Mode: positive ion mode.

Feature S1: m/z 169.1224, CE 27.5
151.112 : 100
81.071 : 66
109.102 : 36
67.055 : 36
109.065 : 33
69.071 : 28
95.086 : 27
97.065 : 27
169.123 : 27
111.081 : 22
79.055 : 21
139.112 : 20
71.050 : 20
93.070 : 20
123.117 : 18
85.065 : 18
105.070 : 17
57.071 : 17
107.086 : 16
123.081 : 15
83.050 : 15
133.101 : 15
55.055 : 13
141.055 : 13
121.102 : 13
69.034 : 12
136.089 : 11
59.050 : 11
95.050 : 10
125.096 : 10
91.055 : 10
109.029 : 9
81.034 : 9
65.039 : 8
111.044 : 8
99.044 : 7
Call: Ion formula C10H17O2+; adduct and structure open.
Annotated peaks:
55.055 = C4H7+
57.071 = C4H9+
59.050 = C3H7O+
65.039 = C5H5+
67.055 = C5H7+
69.034 = C4H5O+
69.071 = C5H9+
71.050 = C4H7O+ (loss of C6H10O)
79.055 = C6H7+ (loss of C4H10O2)
81.034 = C5H5O+ (loss of C5H12O)
81.071 = C6H9+ (loss of C4H8O2)
83.050 = C5H7O+ (loss of C5H10O)
85.065 = C5H9O+ (loss of C5H8O)
91.055 = C7H7+ (loss of C3H10O2)
93.070 = C7H9+ (loss of C3H8O2)
95.050 = C6H7O+ (loss of C4H10O)
95.086 = C7H11+ (loss of C3H6O2)
97.065 = C6H9O+ (loss of C4H8O)
99.044 = C5H7O2+ (loss of C5H10)
105.070 = C8H9+ (loss of C2H8O2)
107.086 = C8H11+ (loss of C2H6O2)
109.065 = C7H9O+ (loss of C3H8O)
109.102 = C8H13+ (loss of C2H4O2)
111.044 = C6H7O2+ (loss of C4H10)
111.081 = C7H11O+ (loss of C3H6O)
121.102 = C9H13+ (loss of CH4O2)
123.081 = C8H11O+ (loss of C2H6O)
123.117 = C9H15+ (loss of CH2O2)
125.096 = C8H13O+ (loss of C2H4O)
133.101 = C10H13+ (loss of 2 H2O)
136.089 = C9H12O+•
139.112 = C9H15O+ (loss of CH2O)
151.112 = C10H15O+ (loss of H2O)
169.123 = precursor

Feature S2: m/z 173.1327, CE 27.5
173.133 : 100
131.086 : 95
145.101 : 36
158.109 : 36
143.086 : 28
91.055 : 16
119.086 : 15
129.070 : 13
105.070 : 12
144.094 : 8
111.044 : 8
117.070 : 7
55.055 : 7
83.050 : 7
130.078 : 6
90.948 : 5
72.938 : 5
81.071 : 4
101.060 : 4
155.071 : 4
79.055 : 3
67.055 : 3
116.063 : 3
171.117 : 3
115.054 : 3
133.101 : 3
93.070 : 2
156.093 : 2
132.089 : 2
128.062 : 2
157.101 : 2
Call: Ion formula C13H17+; adduct and structure open.
Annotated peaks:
55.055 = C4H7+
81.071 = C6H9+ (loss of C7H8)
91.055 = C7H7+ (loss of C6H10)
105.070 = C8H9+ (loss of C5H8)
117.070 = C9H9+ (loss of C4H8)
119.086 = C9H11+ (loss of C4H6)
129.070 = C10H9+ (loss of C3H8)
131.086 = C10H11+ (loss of C3H6)
143.086 = C11H11+ (loss of C2H6)
145.101 = C11H13+ (loss of C2H4)
158.109 = C12H14+•
173.133 = precursor

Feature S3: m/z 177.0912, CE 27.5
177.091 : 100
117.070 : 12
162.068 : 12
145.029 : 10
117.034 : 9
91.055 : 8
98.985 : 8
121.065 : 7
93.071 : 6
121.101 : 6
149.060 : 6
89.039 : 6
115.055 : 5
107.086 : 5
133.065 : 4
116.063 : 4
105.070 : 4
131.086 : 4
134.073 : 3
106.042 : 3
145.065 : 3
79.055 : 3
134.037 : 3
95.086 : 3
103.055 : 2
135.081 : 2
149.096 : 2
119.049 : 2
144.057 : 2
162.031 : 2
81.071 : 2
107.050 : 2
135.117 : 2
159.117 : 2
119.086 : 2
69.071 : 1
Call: Ion formula C11H13O2+; adduct and structure open.
Annotated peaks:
69.071 = C5H9+
79.055 = C6H7+ (loss of C5H6O2)
81.071 = C6H9+ (loss of C5H4O2)
89.039 = C7H5+ (loss of C4H8O2)
91.055 = C7H7+ (loss of C4H6O2)
93.071 = C7H9+ (loss of C4H4O2)
95.086 = C7H11+ (loss of C4H2O2)
103.055 = C8H7+ (loss of C3H6O2)
105.070 = C8H9+ (loss of C3H4O2)
106.042 = C7H6O+•
107.050 = C7H7O+ (loss of C4H6O)
107.086 = C8H11+ (loss of C3H2O2)
115.055 = C9H7+ (loss of C2H6O2)
116.063 = C9H8+•
117.034 = C8H5O+ (loss of C3H8O)
117.070 = C9H9+ (loss of C2H4O2)
119.049 = C8H7O+ (loss of C3H6O)
119.086 = C9H11+ (loss of C2H2O2)
121.065 = C8H9O+ (loss of C3H4O)
121.101 = C9H13+ (loss of C2O2)
131.086 = C10H11+ (loss of CH2O2)
133.065 = C9H9O+ (loss of C2H4O)
134.037 = C8H6O2+•
134.073 = C9H10O+•
135.081 = C9H11O+ (loss of C2H2O)
144.057 = C10H8O+•
145.065 = C10H9O+ (loss of CH4O)
149.060 = C9H9O2+ (loss of C2H4)
149.096 = C10H13O+ (loss of CO)
162.068 = C10H10O2+•
177.091 = precursor

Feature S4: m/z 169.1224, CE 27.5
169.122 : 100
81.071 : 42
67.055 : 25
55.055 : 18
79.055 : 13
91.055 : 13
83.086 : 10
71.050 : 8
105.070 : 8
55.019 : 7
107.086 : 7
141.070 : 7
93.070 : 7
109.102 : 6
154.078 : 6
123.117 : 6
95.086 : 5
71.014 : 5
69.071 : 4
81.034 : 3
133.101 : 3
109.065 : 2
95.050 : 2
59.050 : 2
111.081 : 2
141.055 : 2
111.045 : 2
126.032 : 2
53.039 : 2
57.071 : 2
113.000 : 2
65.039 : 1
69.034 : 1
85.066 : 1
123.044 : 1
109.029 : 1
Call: Ion formula C10H17O2+; adduct and structure open.
Annotated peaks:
53.039 = C4H5+
55.019 = C3H3O+
55.055 = C4H7+
57.071 = C4H9+
59.050 = C3H7O+
67.055 = C5H7+
69.071 = C5H9+
71.014 = C3H3O2+ (loss of C7H14)
71.050 = C4H7O+ (loss of C6H10O)
79.055 = C6H7+ (loss of C4H10O2)
81.034 = C5H5O+ (loss of C5H12O)
81.071 = C6H9+ (loss of C4H8O2)
83.086 = C6H11+ (loss of C4H6O2)
91.055 = C7H7+ (loss of C3H10O2)
93.070 = C7H9+ (loss of C3H8O2)
95.050 = C6H7O+ (loss of C4H10O)
95.086 = C7H11+ (loss of C3H6O2)
105.070 = C8H9+ (loss of C2H8O2)
107.086 = C8H11+ (loss of C2H6O2)
109.065 = C7H9O+ (loss of C3H8O)
109.102 = C8H13+ (loss of C2H4O2)
111.045 = C6H7O2+ (loss of C4H10)
111.081 = C7H11O+ (loss of C3H6O)
123.117 = C9H15+ (loss of CH2O2)
133.101 = C10H13+ (loss of 2 H2O)
169.122 = precursor

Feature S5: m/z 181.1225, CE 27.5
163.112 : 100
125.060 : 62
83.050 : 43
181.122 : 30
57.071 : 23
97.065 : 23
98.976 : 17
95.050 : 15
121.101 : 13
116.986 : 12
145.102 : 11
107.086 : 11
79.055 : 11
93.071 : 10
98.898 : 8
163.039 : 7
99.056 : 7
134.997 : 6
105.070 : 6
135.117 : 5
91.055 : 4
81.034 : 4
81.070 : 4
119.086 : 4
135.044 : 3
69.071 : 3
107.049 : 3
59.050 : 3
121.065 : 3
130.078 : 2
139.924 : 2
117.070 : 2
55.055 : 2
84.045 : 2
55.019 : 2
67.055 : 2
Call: C11H17O2+; most likely C11H16O2 as [M+H]+. No structure assigned.
Annotated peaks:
57.071 = C4H9+
79.055 = C6H7+
81.034 = C5H5O+
83.050 = C5H7O+ (loss of C6H10O)
91.055 = C7H7+ (loss of C4H10O2)
93.071 = C7H9+ (loss of C4H8O2)
95.050 = C6H7O+ (loss of C5H10O)
97.065 = C6H9O+ (loss of C5H8O)
105.070 = C8H9+ (loss of C3H8O2)
107.086 = C8H11+ (loss of C3H6O2)
121.101 = C9H13+ (loss of C2H4O2)
125.060 = C7H9O2+ (loss of C4H8)
135.117 = C10H15+ (loss of CH2O2)
145.102 = C11H13+ (loss of 2 H2O)
163.112 = C11H15O+ (loss of H2O)
181.122 = precursor

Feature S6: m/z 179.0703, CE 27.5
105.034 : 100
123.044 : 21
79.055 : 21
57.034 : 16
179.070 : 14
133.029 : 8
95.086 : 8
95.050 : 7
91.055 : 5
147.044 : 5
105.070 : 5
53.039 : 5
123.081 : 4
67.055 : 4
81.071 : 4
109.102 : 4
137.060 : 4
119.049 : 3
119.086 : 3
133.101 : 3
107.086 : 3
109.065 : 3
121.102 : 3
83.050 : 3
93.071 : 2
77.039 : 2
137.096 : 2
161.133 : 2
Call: Ion formula C10H11O3+; adduct and structure open.
Annotated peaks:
53.039 = C4H5+
57.034 = C3H5O+
67.055 = C5H7+
79.055 = C6H7+
91.055 = C7H7+ (loss of C3H4O3)
95.050 = C6H7O+ (loss of C4H4O2)
95.086 = C7H11+ (loss of C3O3)
105.034 = C7H5O+ (loss of C3H6O2)
105.070 = C8H9+ (loss of C2H2O3)
123.044 = C7H7O2+ (loss of C3H4O)
123.081 = C8H11O+ (loss of C2O2)
133.029 = C8H5O2+ (loss of C2H6O)
147.044 = C9H7O2+ (loss of CH4O)
179.070 = precursor

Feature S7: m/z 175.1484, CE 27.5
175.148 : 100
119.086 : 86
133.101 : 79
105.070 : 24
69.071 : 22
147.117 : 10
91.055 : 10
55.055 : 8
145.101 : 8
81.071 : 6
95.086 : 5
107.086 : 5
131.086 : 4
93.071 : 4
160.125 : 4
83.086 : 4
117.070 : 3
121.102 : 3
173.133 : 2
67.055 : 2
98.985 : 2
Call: Ion formula C13H19+; adduct and structure open.
Structure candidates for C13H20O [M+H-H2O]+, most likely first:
2,5,5-trimethyl-1,3,6,7-tetrahydronaphthalen-2-ol, CC1(O)CC=C2C(=CCCC2(C)C)C1 (0.12)
CC1=CC2=CC(O)CC(C)(C)C2CC1 (in silico) (0.03)
other (0.85)
Annotated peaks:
55.055 = C4H7+
69.071 = C5H9+
81.071 = C6H9+ (loss of C7H10)
83.086 = C6H11+ (loss of C7H8)
91.055 = C7H7+ (loss of C6H12)
93.071 = C7H9+ (loss of C6H10)
95.086 = C7H11+ (loss of C6H8)
105.070 = C8H9+ (loss of C5H10)
107.086 = C8H11+ (loss of C5H8)
119.086 = C9H11+ (loss of C4H8)
131.086 = C10H11+ (loss of C3H8)
133.101 = C10H13+ (loss of C3H6)
145.101 = C11H13+ (loss of C2H6)
147.117 = C11H15+ (loss of C2H4)
175.148 = precursor

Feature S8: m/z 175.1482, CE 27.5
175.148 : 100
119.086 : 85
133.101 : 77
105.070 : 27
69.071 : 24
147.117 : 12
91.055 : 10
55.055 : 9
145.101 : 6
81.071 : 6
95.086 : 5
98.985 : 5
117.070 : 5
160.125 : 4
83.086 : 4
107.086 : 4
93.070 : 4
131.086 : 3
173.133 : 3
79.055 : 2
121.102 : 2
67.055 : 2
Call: Ion formula C13H19+; adduct and structure open.
Structure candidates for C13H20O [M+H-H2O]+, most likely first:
2,5,5-trimethyl-1,3,6,7-tetrahydronaphthalen-2-ol, CC1(O)CC=C2C(=CCCC2(C)C)C1 (0.12)
CC1=CC2=CC(O)CC(C)(C)C2CC1 (in silico) (0.03)
other (0.85)
Annotated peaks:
55.055 = C4H7+
69.071 = C5H9+
81.071 = C6H9+ (loss of C7H10)
83.086 = C6H11+ (loss of C7H8)
91.055 = C7H7+ (loss of C6H12)
93.070 = C7H9+ (loss of C6H10)
95.086 = C7H11+ (loss of C6H8)
105.070 = C8H9+ (loss of C5H10)
107.086 = C8H11+ (loss of C5H8)
117.070 = C9H9+ (loss of C4H10)
119.086 = C9H11+ (loss of C4H8)
133.101 = C10H13+ (loss of C3H6)
145.101 = C11H13+ (loss of C2H6)
147.117 = C11H15+ (loss of C2H4)
175.148 = precursor

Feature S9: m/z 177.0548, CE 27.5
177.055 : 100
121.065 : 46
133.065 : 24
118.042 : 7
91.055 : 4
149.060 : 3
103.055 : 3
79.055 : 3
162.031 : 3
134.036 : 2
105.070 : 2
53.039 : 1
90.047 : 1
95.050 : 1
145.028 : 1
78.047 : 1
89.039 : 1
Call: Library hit: herniarin; C10H8O3; [M+H]+; COc1ccc2ccc(=O)oc2c1. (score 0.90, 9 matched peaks).
Annotated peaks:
91.055 = C7H7+ (loss of C3H2O3)
103.055 = C8H7+ (loss of C2H2O3)
118.042 = C8H6O+•
121.065 = C8H9O+ (loss of C2O2)
133.065 = C9H9O+ (loss of CO2)
149.060 = C9H9O2+ (loss of CO)
177.055 = precursor

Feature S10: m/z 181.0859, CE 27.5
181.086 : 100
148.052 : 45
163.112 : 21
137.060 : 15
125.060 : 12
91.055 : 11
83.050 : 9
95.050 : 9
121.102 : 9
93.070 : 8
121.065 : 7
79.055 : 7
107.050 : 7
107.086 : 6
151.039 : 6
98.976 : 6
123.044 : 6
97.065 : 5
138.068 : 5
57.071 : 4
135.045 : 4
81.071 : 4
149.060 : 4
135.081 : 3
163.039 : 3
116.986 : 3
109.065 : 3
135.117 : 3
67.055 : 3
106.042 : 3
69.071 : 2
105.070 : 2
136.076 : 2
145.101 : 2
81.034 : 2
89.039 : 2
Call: Ion formula C10H13O3+; adduct and structure open.
Annotated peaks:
57.071 = C4H9+
67.055 = C5H7+
69.071 = C5H9+
79.055 = C6H7+
81.034 = C5H5O+
81.071 = C6H9+
83.050 = C5H7O+ (loss of C5H6O2)
89.039 = C7H5+ (loss of C3H8O3)
91.055 = C7H7+ (loss of C3H6O3)
93.070 = C7H9+ (loss of C3H4O3)
95.050 = C6H7O+ (loss of C4H6O2)
97.065 = C6H9O+ (loss of C4H4O2)
105.070 = C8H9+ (loss of C2H4O3)
107.050 = C7H7O+ (loss of C3H6O2)
107.086 = C8H11+ (loss of C2H2O3)
109.065 = C7H9O+ (loss of C3H4O2)
121.065 = C8H9O+ (loss of C2H4O2)
123.044 = C7H7O2+ (loss of C3H6O)
125.060 = C7H9O2+ (loss of C3H4O)
135.045 = C8H7O2+ (loss of C2H6O)
135.081 = C9H11O+ (loss of CH2O2)
137.060 = C8H9O2+ (loss of C2H4O)
138.068 = C8H10O2+•
148.052 = C9H8O2+•
149.060 = C9H9O2+ (loss of CH4O)
151.039 = C8H7O3+ (loss of C2H6)
181.086 = precursor

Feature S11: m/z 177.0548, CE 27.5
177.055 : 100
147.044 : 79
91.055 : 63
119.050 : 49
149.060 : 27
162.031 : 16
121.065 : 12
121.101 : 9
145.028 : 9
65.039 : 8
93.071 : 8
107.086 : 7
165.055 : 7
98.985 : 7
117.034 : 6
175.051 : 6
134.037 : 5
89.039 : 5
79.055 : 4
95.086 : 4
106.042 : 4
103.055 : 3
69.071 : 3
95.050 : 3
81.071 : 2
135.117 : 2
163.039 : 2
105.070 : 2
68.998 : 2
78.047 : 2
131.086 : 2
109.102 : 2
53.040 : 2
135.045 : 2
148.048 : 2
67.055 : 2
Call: Ion formula C10H9O3+; adduct and structure open.
Structure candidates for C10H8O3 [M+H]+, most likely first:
7-methylfuro[2,3-f][1,3]benzodioxole, Cc1coc2cc3c(cc12)OCO3 (0.17)
5-methoxy-1-benzofuran-6-carbaldehyde, COc1cc2ccoc2cc1C=O (0.05)
other (0.78)
Annotated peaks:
65.039 = C5H5+
79.055 = C6H7+ (loss of C4H2O3)
89.039 = C7H5+ (loss of C3H4O3)
91.055 = C7H7+ (loss of C3H2O3)
93.071 = C7H9+ (loss of C3O3)
103.055 = C8H7+ (loss of C2H2O3)
117.034 = C8H5O+ (loss of C2H4O2)
119.050 = C8H7O+ (loss of C2H2O2)
121.065 = C8H9O+ (loss of C2O2)
145.028 = C9H5O2+ (loss of CH4O)
147.044 = C9H7O2+ (loss of CH2O)
149.060 = C9H9O2+ (loss of CO)
162.031 = C9H6O3+•

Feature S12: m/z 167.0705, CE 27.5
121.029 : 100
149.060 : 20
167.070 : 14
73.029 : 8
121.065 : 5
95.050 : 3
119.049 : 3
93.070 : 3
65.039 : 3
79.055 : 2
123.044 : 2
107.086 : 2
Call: Ion formula C9H11O3+; adduct and structure open.
Annotated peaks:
73.029 = C3H5O2+ (loss of C6H6O)
121.029 = C7H5O2+ (loss of C2H6O)
121.065 = C8H9O+ (loss of CH2O2)
149.060 = C9H9O2+ (loss of H2O)
167.070 = precursor

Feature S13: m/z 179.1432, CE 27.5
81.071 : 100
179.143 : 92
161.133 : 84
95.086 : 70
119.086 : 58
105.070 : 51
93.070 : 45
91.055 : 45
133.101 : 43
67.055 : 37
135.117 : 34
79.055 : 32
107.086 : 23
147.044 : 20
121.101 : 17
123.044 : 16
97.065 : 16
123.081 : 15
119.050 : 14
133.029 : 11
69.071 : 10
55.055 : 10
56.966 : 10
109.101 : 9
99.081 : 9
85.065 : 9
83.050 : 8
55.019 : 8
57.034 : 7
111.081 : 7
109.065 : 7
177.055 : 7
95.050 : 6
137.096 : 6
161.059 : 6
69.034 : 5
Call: Ion formula C12H19O+; adduct and structure open.
Structure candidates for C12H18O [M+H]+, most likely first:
2-(cyclohexen-1-yl)cyclohexan-1-one, O=C1CCCCC1C1=CCCCC1 (0.11)
other (0.89)
Annotated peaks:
55.019 = C3H3O+
55.055 = C4H7+
57.034 = C3H5O+
67.055 = C5H7+
69.034 = C4H5O+
69.071 = C5H9+
79.055 = C6H7+
81.071 = C6H9+ (loss of C6H10O)
83.050 = C5H7O+ (loss of C7H12)
85.065 = C5H9O+ (loss of C7H10)
91.055 = C7H7+ (loss of C5H12O)
93.070 = C7H9+ (loss of C5H10O)
95.050 = C6H7O+ (loss of C6H12)
95.086 = C7H11+ (loss of C5H8O)
97.065 = C6H9O+ (loss of C6H10)
99.081 = C6H11O+ (loss of C6H8)
105.070 = C8H9+ (loss of C4H10O)
107.086 = C8H11+ (loss of C4H8O)
109.065 = C7H9O+ (loss of C5H10)
109.101 = C8H13+ (loss of C4H6O)
111.081 = C7H11O+ (loss of C5H8)
119.086 = C9H11+ (loss of C3H8O)
121.101 = C9H13+ (loss of C3H6O)
123.081 = C8H11O+ (loss of C4H8)
133.101 = C10H13+ (loss of C2H6O)
135.117 = C10H15+ (loss of C2H4O)
137.096 = C9H13O+ (loss of C3H6)
161.133 = C12H17+ (loss of H2O)
179.143 = precursor

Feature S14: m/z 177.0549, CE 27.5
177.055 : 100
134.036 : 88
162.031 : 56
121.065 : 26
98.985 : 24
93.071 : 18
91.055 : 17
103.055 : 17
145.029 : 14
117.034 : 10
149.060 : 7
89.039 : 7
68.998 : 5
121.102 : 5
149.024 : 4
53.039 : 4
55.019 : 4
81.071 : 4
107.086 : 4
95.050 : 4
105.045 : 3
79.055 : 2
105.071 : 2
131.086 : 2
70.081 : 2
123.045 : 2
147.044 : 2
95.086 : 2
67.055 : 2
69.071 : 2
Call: Ion formula C10H9O3+; adduct and structure open.
Annotated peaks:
53.039 = C4H5+
55.019 = C3H3O+
68.998 = C3HO2+
89.039 = C7H5+ (loss of C3H4O3)
91.055 = C7H7+ (loss of C3H2O3)
93.071 = C7H9+ (loss of C3O3)
103.055 = C8H7+ (loss of C2H2O3)
117.034 = C8H5O+ (loss of C2H4O2)
121.065 = C8H9O+ (loss of C2O2)
134.036 = C8H6O2+•
145.029 = C9H5O2+ (loss of CH4O)
149.024 = C8H5O3+ (loss of C2H4)
149.060 = C9H9O2+ (loss of CO)
162.031 = C9H6O3+•
177.055 = precursor

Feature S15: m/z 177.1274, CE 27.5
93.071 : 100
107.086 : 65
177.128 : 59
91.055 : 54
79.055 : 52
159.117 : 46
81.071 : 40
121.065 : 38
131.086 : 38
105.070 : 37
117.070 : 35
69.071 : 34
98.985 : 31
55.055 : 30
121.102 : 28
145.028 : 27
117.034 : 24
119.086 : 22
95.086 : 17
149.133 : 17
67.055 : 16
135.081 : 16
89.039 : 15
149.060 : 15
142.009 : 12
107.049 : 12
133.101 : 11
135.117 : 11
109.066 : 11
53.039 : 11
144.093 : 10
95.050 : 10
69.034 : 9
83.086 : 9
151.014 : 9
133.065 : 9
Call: Ion formula C12H17O+; adduct and structure open.
Annotated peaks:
53.039 = C4H5+
55.055 = C4H7+
67.055 = C5H7+
69.034 = C4H5O+
69.071 = C5H9+
79.055 = C6H7+ (loss of C6H10O)
81.071 = C6H9+ (loss of C6H8O)
83.086 = C6H11+ (loss of C6H6O)
89.039 = C7H5+ (loss of C5H12O)
91.055 = C7H7+ (loss of C5H10O)
93.071 = C7H9+ (loss of C5H8O)
95.050 = C6H7O+ (loss of C6H10)
95.086 = C7H11+ (loss of C5H6O)
105.070 = C8H9+ (loss of C4H8O)
107.049 = C7H7O+ (loss of C5H10)
107.086 = C8H11+ (loss of C4H6O)
109.066 = C7H9O+ (loss of C5H8)
117.070 = C9H9+ (loss of C3H8O)
119.086 = C9H11+ (loss of C3H6O)
121.065 = C8H9O+ (loss of C4H8)
121.102 = C9H13+ (loss of C3H4O)
131.086 = C10H11+ (loss of C2H6O)
133.065 = C9H9O+ (loss of C3H8)
133.101 = C10H13+ (loss of C2H4O)
135.081 = C9H11O+ (loss of C3H6)
135.117 = C10H15+ (loss of C2H2O)
144.093 = C11H12+•
149.133 = C11H17+ (loss of CO)
159.117 = C12H15+ (loss of H2O)
177.128 = precursor

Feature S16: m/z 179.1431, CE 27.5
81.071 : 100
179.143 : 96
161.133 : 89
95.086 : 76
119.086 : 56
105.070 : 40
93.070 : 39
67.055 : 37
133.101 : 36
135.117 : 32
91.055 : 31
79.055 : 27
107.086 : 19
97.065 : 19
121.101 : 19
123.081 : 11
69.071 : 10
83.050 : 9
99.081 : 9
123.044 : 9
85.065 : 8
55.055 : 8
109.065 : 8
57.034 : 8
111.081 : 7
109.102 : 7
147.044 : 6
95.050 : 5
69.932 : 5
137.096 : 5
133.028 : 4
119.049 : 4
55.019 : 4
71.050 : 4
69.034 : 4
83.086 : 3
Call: Ion formula C12H19O+; adduct and structure open.
Structure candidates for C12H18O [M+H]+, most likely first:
2-(cyclohexen-1-yl)cyclohexan-1-one, O=C1CCCCC1C1=CCCCC1 (0.11)
other (0.89)
Annotated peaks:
55.019 = C3H3O+
55.055 = C4H7+
57.034 = C3H5O+
67.055 = C5H7+
69.071 = C5H9+
71.050 = C4H7O+
79.055 = C6H7+
81.071 = C6H9+ (loss of C6H10O)
83.050 = C5H7O+ (loss of C7H12)
85.065 = C5H9O+ (loss of C7H10)
91.055 = C7H7+ (loss of C5H12O)
93.070 = C7H9+ (loss of C5H10O)
95.050 = C6H7O+ (loss of C6H12)
95.086 = C7H11+ (loss of C5H8O)
97.065 = C6H9O+ (loss of C6H10)
99.081 = C6H11O+ (loss of C6H8)
105.070 = C8H9+ (loss of C4H10O)
107.086 = C8H11+ (loss of C4H8O)
109.065 = C7H9O+ (loss of C5H10)
109.102 = C8H13+ (loss of C4H6O)
111.081 = C7H11O+ (loss of C5H8)
119.086 = C9H11+ (loss of C3H8O)
121.101 = C9H13+ (loss of C3H6O)
123.081 = C8H11O+ (loss of C4H8)
133.101 = C10H13+ (loss of C2H6O)
135.117 = C10H15+ (loss of C2H4O)
137.096 = C9H13O+ (loss of C3H6)
161.133 = C12H17+ (loss of H2O)
179.143 = precursor

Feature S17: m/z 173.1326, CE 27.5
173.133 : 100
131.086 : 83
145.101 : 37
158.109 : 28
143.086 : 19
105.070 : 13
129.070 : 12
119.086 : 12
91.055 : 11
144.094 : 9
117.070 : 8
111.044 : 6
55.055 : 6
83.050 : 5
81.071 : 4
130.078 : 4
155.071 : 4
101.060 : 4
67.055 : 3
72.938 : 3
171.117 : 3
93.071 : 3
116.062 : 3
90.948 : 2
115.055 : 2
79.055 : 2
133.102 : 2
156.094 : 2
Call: Ion formula C13H17+; adduct and structure open.
Annotated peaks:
55.055 = C4H7+
81.071 = C6H9+ (loss of C7H8)
91.055 = C7H7+ (loss of C6H10)
105.070 = C8H9+ (loss of C5H8)
117.070 = C9H9+ (loss of C4H8)
119.086 = C9H11+ (loss of C4H6)
129.070 = C10H9+ (loss of C3H8)
131.086 = C10H11+ (loss of C3H6)
143.086 = C11H11+ (loss of C2H6)
144.094 = C11H12+•
145.101 = C11H13+ (loss of C2H4)
158.109 = C12H14+•
173.133 = precursor

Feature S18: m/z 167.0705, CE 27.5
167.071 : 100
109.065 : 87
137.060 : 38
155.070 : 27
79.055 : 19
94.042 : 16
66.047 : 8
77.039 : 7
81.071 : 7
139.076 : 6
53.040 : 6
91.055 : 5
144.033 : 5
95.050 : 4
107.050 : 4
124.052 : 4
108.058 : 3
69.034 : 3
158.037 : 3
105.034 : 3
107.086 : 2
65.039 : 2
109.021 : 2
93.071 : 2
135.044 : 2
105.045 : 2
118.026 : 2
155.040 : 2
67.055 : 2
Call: Level 3: related to the [M+H]+ ion of 5,7-Dimethoxyphthalide, COc1cc2c(c(OC)c1)C(=O)OC2, with -CO (-27.9949 Da). Ion C9H11O3+, neutral C9H10O3. The scaffold is a hypothesis. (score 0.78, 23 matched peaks).
Annotated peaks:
53.040 = C4H5+
65.039 = C5H5+
67.055 = C5H7+
69.034 = C4H5O+ (loss of C5H6O2)
77.039 = C6H5+ (loss of C3H6O3)
79.055 = C6H7+ (loss of C3H4O3)
81.071 = C6H9+ (loss of C3H2O3)
91.055 = C7H7+ (loss of C2H4O3)
93.071 = C7H9+ (loss of C2H2O3)
94.042 = C6H6O+•
95.050 = C6H7O+ (loss of C3H4O2)
105.034 = C7H5O+ (loss of C2H6O2)
107.050 = C7H7O+ (loss of C2H4O2)
109.065 = C7H9O+ (loss of C2H2O2)
135.044 = C8H7O2+ (loss of CH4O)
137.060 = C8H9O2+ (loss of CH2O)
139.076 = C8H11O2+ (loss of CO)
167.071 = precursor

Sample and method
Organism listed for the study: Ficus carica
Instrument: Q Exactive
Project: Reference metabolome of Ficus carica, several tissues, redundant spectra removed
